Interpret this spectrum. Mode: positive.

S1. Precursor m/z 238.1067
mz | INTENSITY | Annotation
76.0381 | 15 | C2H6NO2+
83.0852 | 21 | C6H11+
95.0838 | 13 | 
109.1050 | 10 | 
117.0698 | 74 | C9H9+
118.0723 | 11 | 
120.0843 | 13 | 
129.0681 | 13 | 
145.0661 | 27 | 
174.0908 | 100 | C11H12NO+ loss of CH2O2 + H2O
196.8980 | 10 | 
202.0847 | 24 | C12H12NO2+ loss of 2 H2O
220.0994 | 11 | 
224.9502 | 12 | 
226.9365 | 13 | 
228.0775 | 11 | 
228.1587 | 15 | 
238.1066 | 53 | C12H16NO4+ precursor
What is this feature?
Composition C12H16NO4+; not identified further. Elutes at 1.1 min.

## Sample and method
Organism or sample type: Homo sapiens
MS platform: maXis
Material: feces (swab extract)
Extract: 90% ethanol
Study: AMG 500 09202016
